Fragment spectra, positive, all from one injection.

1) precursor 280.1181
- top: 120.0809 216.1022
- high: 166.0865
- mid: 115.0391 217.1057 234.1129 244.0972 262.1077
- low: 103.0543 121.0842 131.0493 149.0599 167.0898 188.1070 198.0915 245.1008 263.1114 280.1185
C14H18NO5+; most likely C14H17NO5 as [M+H]+. No structure assigned. Confidence 1.00. tR 3.3 min.
Annotated peaks: 115.0391: C5H7O3+ | 120.0809: C8H10N+ | 131.0493: C9H7O+ | 166.0865: C9H12NO2+ | 216.1022: C13H14NO2+ | 234.1129: C13H16NO3+ | 244.0972: C14H14NO3+ | 262.1077: C14H16NO4+ | 280.1185: precursor
Chance of each structure for C14H17NO5 [M+H]+: 5-[[(1S)-1-carboxy-2-phenylethyl]amino]-5-oxopentanoic acid, O=C(O)CCCC(=O)NC(Cc1ccccc1)C(=O)O 0.14 | CC(CC(=O)NC(Cc1ccccc1)C(=O)O)C(=O)O (in silico) 0.04 | CC(CC(=O)O)C(=O)NC(Cc1ccccc1)C(=O)O (in silico) 0.04 | other 0.78

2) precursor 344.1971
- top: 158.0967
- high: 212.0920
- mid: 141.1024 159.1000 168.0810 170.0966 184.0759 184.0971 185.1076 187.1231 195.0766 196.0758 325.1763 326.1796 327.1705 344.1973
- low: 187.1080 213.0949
C19H26N3O3+; most likely C19H25N3O3 as [M+H]+. No structure assigned. Confidence 0.97. tR 3.3 min.
Annotated peaks: 141.1024: C7H13N2O+ | 158.0967: C11H12N+ | 168.0810: C12H10N+ | 170.0966: C12H12N+ | 184.0759: C12H10NO+ | 184.0971: C9H14NO3+ | 185.1076: C12H13N2+ | 187.1080: C8H15N2O3+ | 187.1231: C12H15N2+ | 195.0766: C9H11N2O3+ | 196.0758: C13H10NO+ | 327.1705: C19H23N2O3+ | 344.1973: precursor
Chance of each structure for C19H25N3O3 [M+H]+: CCC(C)C(NC(=O)C1Cc2c([nH]c3ccccc23)C(C)N1)C(=O)O (in silico) 0.11 | CC(C)CC(NC(=O)C1Cc2c([nH]c3ccccc23)C(C)N1)C(=O)O (in silico) 0.03 | other 0.86

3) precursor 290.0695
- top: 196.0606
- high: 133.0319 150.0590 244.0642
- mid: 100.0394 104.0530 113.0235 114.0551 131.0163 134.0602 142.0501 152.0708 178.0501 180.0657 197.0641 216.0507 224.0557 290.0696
C11H16NO6S+; most likely C11H15NO6S as [M+H]+. No structure assigned. Class: Carboxylic acids and derivatives. Confidence 0.88. tR 3.3 min.
Annotated peaks: 100.0394: C4H6NO2+ | 104.0530: C4H10NS+ | 113.0235: C5H5O3+ | 114.0551: C5H8NO2+ | 131.0163: C5H7O2S+ | 133.0319: C5H9O2S+ | 134.0602: C8H8NO+ | 142.0501: C6H8NO3+ | 150.0590: C5H12NO2S+ | 152.0708: C8H10NO2+ | 178.0501: C9H8NO3+ | 180.0657: C9H10NO3+ | 196.0606: C9H10NO4+ | 216.0507: C8H10NO6+ | 224.0557: C10H10NO5+ | 244.0642: C10H14NO4S+ | 290.0696: precursor

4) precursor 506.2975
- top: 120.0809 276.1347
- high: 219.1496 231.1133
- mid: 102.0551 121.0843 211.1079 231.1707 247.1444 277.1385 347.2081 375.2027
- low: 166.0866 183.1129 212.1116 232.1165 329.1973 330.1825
C25H40N5O6+; most likely C25H39N5O6 as [M+H]+. No structure assigned. Confidence 1.00. tR 3.5 min.
Annotated peaks: 102.0551: C4H8NO2+ | 120.0809: C8H10N+ | 211.1079: C10H15N2O3+ | 219.1496: C13H19N2O+ | 231.1133: C13H15N2O2+ | 231.1707: C11H23N2O3+ | 247.1444: C14H19N2O2+ | 276.1347: C14H18N3O3+ | 330.1825: C18H24N3O3+ | 347.2081: C18H27N4O3+ | 375.2027: C19H27N4O4+
Chance of each structure for C25H39N5O6 [M+H]+: CCC(C)C(NC(=O)C(NC(=O)C(Cc1ccccc1)NC(=O)C(N)CCC(N)=O)C(C)C)C(=O)O (in silico) 0.05 | CC(C)CC(NC(=O)C(NC(=O)C(Cc1ccccc1)NC(=O)C(N)CCC(N)=O)C(C)C)C(=O)O (in silico) 0.05 | other 0.90

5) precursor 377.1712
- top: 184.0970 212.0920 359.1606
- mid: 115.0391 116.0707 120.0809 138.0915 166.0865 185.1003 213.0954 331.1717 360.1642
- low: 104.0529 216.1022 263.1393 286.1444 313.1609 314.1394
C19H25N2O6+; most likely C19H24N2O6 as [M+H]+. No structure assigned. Class: Carboxylic acids and derivatives. Confidence 0.99. tR 3.6 min.
Annotated peaks: 115.0391: C5H7O3+ | 116.0707: C5H10NO2+ | 120.0809: C8H10N+ | 138.0915: C8H12NO+ | 166.0865: C9H12NO2+ | 184.0970: C9H14NO3+ | 212.0920: C10H14NO4+ | 263.1393: C14H19N2O3+ | 359.1606: C19H23N2O5+
Chance of each structure for C19H24N2O6 [M+H]+: O=C(O)CCCC(=O)N1CCCC1C(=O)NC(Cc1ccccc1)C(=O)O (in silico) 0.16 | other 0.84

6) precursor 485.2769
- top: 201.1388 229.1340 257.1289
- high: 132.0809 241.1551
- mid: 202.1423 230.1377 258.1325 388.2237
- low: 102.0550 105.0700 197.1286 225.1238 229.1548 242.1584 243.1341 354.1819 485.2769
C26H37N4O5+; most likely C26H36N4O5 as [M+H]+. No structure assigned. Confidence 0.95. tR 3.6 min.
Annotated peaks: 132.0809: C9H10N+ | 201.1388: C13H17N2+ | 229.1340: C14H17N2O+ | 241.1551: C12H21N2O3+ | 257.1289: C15H17N2O2+ | 388.2237: C21H30N3O4+ | 485.2769: precursor

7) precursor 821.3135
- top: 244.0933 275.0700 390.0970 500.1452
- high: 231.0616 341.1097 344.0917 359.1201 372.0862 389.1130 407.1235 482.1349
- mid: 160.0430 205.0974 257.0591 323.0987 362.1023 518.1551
No annotation. tR 3.6 min.

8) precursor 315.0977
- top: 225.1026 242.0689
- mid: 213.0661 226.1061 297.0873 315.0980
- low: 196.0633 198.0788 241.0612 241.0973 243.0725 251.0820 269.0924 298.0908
C16H15N2O5+; most likely C16H14N2O5 as [M+H]+. No structure assigned. Confidence 0.96. tR 3.9 min.
Annotated peaks: 213.0661: C12H9N2O2+ | 225.1026: C14H13N2O+ | 242.0689: C13H10N2O3+• | 297.0873: C16H13N2O4+ | 315.0980: precursor

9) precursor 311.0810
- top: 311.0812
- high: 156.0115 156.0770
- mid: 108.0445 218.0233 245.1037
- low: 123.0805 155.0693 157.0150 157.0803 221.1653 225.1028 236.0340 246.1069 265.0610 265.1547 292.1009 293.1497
[M+H]+, C12H14N4O4S, COc1cc(NS(=O)(=O)c2ccc(N)cc2)nc(OC)n1, Sulfadimethoxine [level 2]. tR 3.9 min.
Annotated peaks: 108.0445: C6H6NO+ | 156.0115: C6H6NO2S+ (piece *S(=O)(=O)c1ccc(N)cc1) | 156.0770: C6H10N3O2+ (piece *Nc1cc(OC)nc(OC)n1) | 218.0233: C6H8N3O4S+ (piece *S(=O)(=O)Nc1cc(OC)nc(OC)n1) | 245.1037: C12H13N4O2+ | 311.0812: precursor

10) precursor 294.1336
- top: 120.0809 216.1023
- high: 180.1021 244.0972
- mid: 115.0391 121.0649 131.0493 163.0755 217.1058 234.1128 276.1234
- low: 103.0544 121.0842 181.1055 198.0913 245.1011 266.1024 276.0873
C15H20NO5+; most likely C15H19NO5 as [M+H]+. No structure assigned. Confidence 1.00. tR 3.9 min.
Annotated peaks: 115.0391: C5H7O3+ | 120.0809: C8H10N+ | 121.0649: C8H9O+ | 131.0493: C9H7O+ | 163.0755: C10H11O2+ | 180.1021: C10H14NO2+ | 216.1023: C13H14NO2+ | 234.1128: C13H16NO3+ | 244.0972: C14H14NO3+ | 276.1234: C15H18NO4+
Chance of each structure for C15H19NO5 [M+H]+: COC(=O)C(Cc1ccccc1)NC(=O)CC(C)C(=O)O 0.06 | COC(=O)C(Cc1ccccc1)NC(=O)CCCC(=O)O 0.05 | COC(=O)C(Cc1ccccc1)NC(=O)C(C)CC(=O)O 0.05 | other 0.84

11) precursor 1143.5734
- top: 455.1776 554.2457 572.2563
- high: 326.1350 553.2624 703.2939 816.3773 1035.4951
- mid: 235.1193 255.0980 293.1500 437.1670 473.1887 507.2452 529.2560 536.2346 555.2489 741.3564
Unknown. tR 4.1 min.

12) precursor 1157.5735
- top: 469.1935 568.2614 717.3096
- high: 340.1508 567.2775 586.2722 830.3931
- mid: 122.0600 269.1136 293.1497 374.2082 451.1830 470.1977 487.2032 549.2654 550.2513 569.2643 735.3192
Unassigned. tR 4.1 min.

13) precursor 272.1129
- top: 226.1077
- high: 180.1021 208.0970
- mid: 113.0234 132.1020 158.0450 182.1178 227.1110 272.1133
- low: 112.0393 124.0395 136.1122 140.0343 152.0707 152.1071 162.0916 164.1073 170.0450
Ion formula C12H18NO6+; adduct and structure open. Class: Carboxylic acids and derivatives. Confidence 1.00. tR 4.1 min.
Annotated peaks: 113.0234: C5H5O3+ | 132.1020: C6H14NO2+ | 158.0450: C6H8NO4+ | 162.0916: C10H12NO+ | 180.1021: C10H14NO2+ | 182.1178: C10H16NO2+ | 208.0970: C11H14NO3+ | 226.1077: C11H16NO4+ | 272.1133: precursor

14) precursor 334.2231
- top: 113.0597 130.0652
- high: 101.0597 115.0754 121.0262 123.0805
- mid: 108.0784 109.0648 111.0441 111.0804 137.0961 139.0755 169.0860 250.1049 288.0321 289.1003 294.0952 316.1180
Ion formula C16H32NO6+; adduct and structure open. Confidence 0.90. tR 4.1 min.
Annotated peaks: 101.0597: C5H9O2+ | 109.0648: C7H9O+ | 111.0441: C6H7O2+ | 111.0804: C7H11O+ | 113.0597: C6H9O2+ | 115.0754: C6H11O2+ | 123.0805: C8H11O+ | 137.0961: C9H13O+ | 139.0755: C8H11O2+ | 169.0860: C9H13O3+

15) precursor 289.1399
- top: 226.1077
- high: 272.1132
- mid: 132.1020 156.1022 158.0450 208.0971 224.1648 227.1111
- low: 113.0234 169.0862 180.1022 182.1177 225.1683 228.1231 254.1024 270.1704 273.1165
Ion formula C12H21N2O6+; adduct and structure open. Class: Carboxylic acids and derivatives. Confidence 1.00. tR 4.1 min.
Annotated peaks: 132.1020: C6H14NO2+ | 156.1022: C8H14NO2+ | 158.0450: C6H8NO4+ | 180.1022: C10H14NO2+ | 208.0971: C11H14NO3+ | 226.1077: C11H16NO4+ | 272.1132: C12H18NO6+

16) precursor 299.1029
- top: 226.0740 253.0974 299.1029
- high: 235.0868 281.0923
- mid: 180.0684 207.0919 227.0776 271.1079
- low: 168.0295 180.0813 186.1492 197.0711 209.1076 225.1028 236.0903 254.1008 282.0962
C16H15N2O4+; most likely C16H14N2O4 as [M+H]+. No structure assigned. Class: Harmala alkaloids. Confidence 0.99. tR 4.2 min.
Annotated peaks: 180.0684: C12H8N2+• | 207.0919: C14H11N2+ | 226.0740: C13H10N2O2+• | 235.0868: C15H11N2O+ | 253.0974: C15H13N2O2+ | 271.1079: C15H15N2O3+ | 281.0923: C16H13N2O3+ | 299.1029: precursor
Chance of each structure for C16H14N2O4 [M+H]+: CC(Cc1nc(C(=O)O)cc2c1[nH]c1ccccc12)C(=O)O (in silico) 0.15 | O=C(O)CCCc1nc(C(=O)O)cc2c1[nH]c1ccccc12 (in silico) 0.03 | other 0.82

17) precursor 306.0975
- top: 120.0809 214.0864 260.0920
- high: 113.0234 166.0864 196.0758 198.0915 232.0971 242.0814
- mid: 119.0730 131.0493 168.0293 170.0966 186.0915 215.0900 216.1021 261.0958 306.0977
Ion formula C15H16NO6+; adduct and structure open. Confidence 1.00. tR 4.3 min.
Annotated peaks: 113.0234: C5H5O3+ | 120.0809: C8H10N+ | 131.0493: C9H7O+ | 166.0864: C9H12NO2+ | 168.0293: C7H6NO4+ | 170.0966: C12H12N+ | 186.0915: C12H12NO+ | 196.0758: C13H10NO+ | 198.0915: C13H12NO+ | 214.0864: C13H12NO2+ | 216.1021: C13H14NO2+ | 232.0971: C13H14NO3+ | 242.0814: C14H12NO3+ | 260.0920: C14H14NO4+ | 306.0977: precursor

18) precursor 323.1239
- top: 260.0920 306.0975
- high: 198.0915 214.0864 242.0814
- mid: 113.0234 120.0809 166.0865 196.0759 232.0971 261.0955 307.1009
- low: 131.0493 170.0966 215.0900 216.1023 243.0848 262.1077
Ion formula C15H19N2O6+; adduct and structure open. Confidence 1.00. tR 4.3 min.
Annotated peaks: 113.0234: C5H5O3+ | 120.0809: C8H10N+ | 166.0865: C9H12NO2+ | 170.0966: C12H12N+ | 196.0759: C13H10NO+ | 198.0915: C13H12NO+ | 214.0864: C13H12NO2+ | 232.0971: C13H14NO3+ | 242.0814: C14H12NO3+ | 260.0920: C14H14NO4+ | 306.0975: C15H16NO6+

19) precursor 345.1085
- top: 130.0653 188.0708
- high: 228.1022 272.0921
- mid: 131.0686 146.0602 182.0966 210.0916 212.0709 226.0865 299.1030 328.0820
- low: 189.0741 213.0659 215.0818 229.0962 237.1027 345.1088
C17H17N2O6+; most likely C17H16N2O6 as [M+H]+. No structure assigned. Confidence 0.99. tR 4.3 min.
Annotated peaks: 130.0653: C9H8N+ | 146.0602: C9H8NO+ | 182.0966: C13H12N+ | 188.0708: C11H10NO2+ | 210.0916: C14H12NO+ | 212.0709: C13H10NO2+ | 213.0659: C12H9N2O2+ | 215.0818: C12H11N2O2+ | 226.0865: C14H12NO2+ | 228.1022: C14H14NO2+ | 237.1027: C15H13N2O+ | 272.0921: C15H14NO4+ | 299.1030: C16H15N2O4+ | 328.0820: C17H14NO6+ | 345.1088: precursor

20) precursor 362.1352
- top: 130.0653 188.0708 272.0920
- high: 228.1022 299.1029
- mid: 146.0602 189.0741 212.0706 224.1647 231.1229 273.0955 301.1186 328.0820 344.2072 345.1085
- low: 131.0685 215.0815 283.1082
Ion formula C17H20N3O6+; adduct and structure open. Confidence 0.99. tR 4.3 min.
Annotated peaks: 130.0653: C9H8N+ | 146.0602: C9H8NO+ | 188.0708: C11H10NO2+ | 212.0706: C13H10NO2+ | 215.0815: C12H11N2O2+ | 228.1022: C14H14NO2+ | 272.0920: C15H14NO4+ | 283.1082: C16H15N2O3+ | 299.1029: C16H15N2O4+ | 301.1186: C16H17N2O4+ | 345.1085: C17H17N2O6+

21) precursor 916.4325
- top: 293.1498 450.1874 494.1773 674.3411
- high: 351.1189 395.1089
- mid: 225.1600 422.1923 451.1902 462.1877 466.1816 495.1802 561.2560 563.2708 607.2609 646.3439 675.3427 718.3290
No annotation. tR 4.3 min.

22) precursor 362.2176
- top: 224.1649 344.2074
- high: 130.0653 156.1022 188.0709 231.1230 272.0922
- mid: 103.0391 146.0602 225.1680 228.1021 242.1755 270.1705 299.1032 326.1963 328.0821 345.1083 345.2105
C17H32NO7+; most likely C17H31NO7 as [M+H]+. No structure assigned. Confidence 0.88. tR 4.3 min.
Annotated peaks: 103.0391: C4H7O3+ | 130.0653: C9H8N+ | 146.0602: C9H8NO+ | 156.1022: C8H14NO2+ | 188.0709: C11H10NO2+ | 224.1649: C13H22NO2+ | 231.1230: C11H19O5+ | 242.1755: C13H24NO3+ | 270.1705: C14H24NO4+ | 326.1963: C17H28NO5+ | 344.2074: C17H30NO6+

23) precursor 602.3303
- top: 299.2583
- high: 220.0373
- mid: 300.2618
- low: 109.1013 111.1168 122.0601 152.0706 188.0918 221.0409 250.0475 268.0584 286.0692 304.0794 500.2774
No confident match or formula. tR 6.7 min.

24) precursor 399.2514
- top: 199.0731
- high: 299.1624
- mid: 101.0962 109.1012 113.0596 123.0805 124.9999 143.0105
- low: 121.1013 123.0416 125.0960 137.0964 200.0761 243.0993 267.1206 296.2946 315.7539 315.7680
[M+H]+ of C18H39O7P. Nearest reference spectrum Tri(butoxyethyl)phosphate, CCCCOCCOP(=O)(OCCOCCCC)OCCOCCCC; the fit is partial, so an isomer is as likely. tR 7.5 min.
Annotated peaks: 124.9999: C2H6O4P+ | 143.0105: C2H8O5P+ | 199.0731: C6H16O5P+ | 243.0993: C8H20O6P+ | 299.1624: C12H28O6P+

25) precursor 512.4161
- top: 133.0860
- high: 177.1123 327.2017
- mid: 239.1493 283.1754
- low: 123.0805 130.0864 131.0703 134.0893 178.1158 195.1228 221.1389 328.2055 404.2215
C26H58NO8+; most likely C26H54O8 as [M+NH4]+. No structure assigned. Class: Organooxygen compounds. Confidence 0.96. tR 7.8 min.
Annotated peaks: 133.0860: C6H13O3+ | 177.1123: C8H17O4+ | 239.1493: C10H23O6+ | 283.1754: C12H27O7+ | 327.2017: C14H31O8+
Chance of each structure for C26H54O8 [M+NH4]+: Dodecylheptaglycol, CCCCCCCCCCCCOCCOCCOCCOCCOCCOCCOCCO 0.38 | CCCCCCCCCCC(C)OCCOCCOCCOCCOCCOCCOCCO (in silico) 0.04 | CCCCCCCC(CCCC)OCCOCCOCCOCCOCCOCCOCCO 0.04 | other 0.54

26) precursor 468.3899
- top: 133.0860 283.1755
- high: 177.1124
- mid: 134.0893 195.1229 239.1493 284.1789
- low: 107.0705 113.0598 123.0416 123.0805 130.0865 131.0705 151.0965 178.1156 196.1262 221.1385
C24H54NO7+; most likely C24H50O7 as [M+NH4]+. No structure assigned. Confidence 0.96. tR 7.8 min.
Annotated peaks: 195.1229: C8H19O5+ | 239.1493: C10H23O6+ | 283.1755: C12H27O7+
Chance of each structure for C24H50O7 [M+NH4]+: Hexaethylene glycol monododecyl ether, CCCCCCCCCCCCOCCOCCOCCOCCOCCOCCO 0.30 | CCCCCCCCCCC(C)OCCOCCOCCOCCOCCOCCO (in silico) 0.07 | CC(C)CC(C)CC(CC(C)C)OCCOCCOCCOCCOCCOCCO 0.07 | other 0.56

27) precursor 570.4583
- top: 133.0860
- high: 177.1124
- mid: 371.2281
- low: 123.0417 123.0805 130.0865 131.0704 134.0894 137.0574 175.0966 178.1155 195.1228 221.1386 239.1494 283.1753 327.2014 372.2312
C29H64NO9+; most likely C29H60O9 as [M+NH4]+. No structure assigned. Confidence 0.92. tR 8.0 min.
Annotated peaks: 133.0860: C6H13O3+ | 177.1124: C8H17O4+ | 221.1386: C10H21O5+ | 283.1753: C12H27O7+ | 327.2014: C14H31O8+ | 371.2281: C16H35O9+
Chance of each structure for C29H60O9 [M+NH4]+: CCCCCCCCCCCC(C)OCCOCCOCCOCCOCCOCCOCCOCCO 0.27 | CCCCCCCCCCCCCOCCOCCOCCOCCOCCOCCOCCOCCO 0.18 | other 0.55

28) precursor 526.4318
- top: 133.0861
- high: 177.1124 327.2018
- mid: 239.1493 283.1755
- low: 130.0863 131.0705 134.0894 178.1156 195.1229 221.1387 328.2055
C27H60NO8+; most likely C27H56O8 as [M+NH4]+. No structure assigned. Confidence 0.98. tR 8.0 min.
Annotated peaks: 239.1493: C10H23O6+ | 283.1755: C12H27O7+ | 327.2018: C14H31O8+
Chance of each structure for C27H56O8 [M+NH4]+: CCCCCCCCCCCCCOCCOCCOCCOCCOCCOCCOCCO 0.17 | CCCCCCCCCCCC(C)OCCOCCOCCOCCOCCOCCOCCO (in silico) 0.09 | other 0.74

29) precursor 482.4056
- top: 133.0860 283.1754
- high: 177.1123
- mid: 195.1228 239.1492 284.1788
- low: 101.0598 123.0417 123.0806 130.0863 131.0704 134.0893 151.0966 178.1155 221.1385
C25H56NO7+; most likely C25H52O7 as [M+NH4]+. No structure assigned. Confidence 0.90. tR 8.0 min.
Annotated peaks: 195.1228: C8H19O5+ | 239.1492: C10H23O6+ | 283.1754: C12H27O7+
Chance of each structure for C25H52O7 [M+NH4]+: CCCCCCCCCCCCCOCCOCCOCCOCCOCCOCCO 0.24 | CCCCCCCCCCCC(C)OCCOCCOCCOCCOCCOCCO (in silico) 0.08 | other 0.68

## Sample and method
Sample origin: Tumebacillus sp. BK434
Mass spectrometer: Q Exactive
Sample: strain: Tumebacillus sp. BK434; method: C18 reverse phase, positive mode, Q Exactive; extract: methanol-water (1:1); medium: R2A; material: culture supernatant
Data set: Populus trees 153 microbial isolates
Accession: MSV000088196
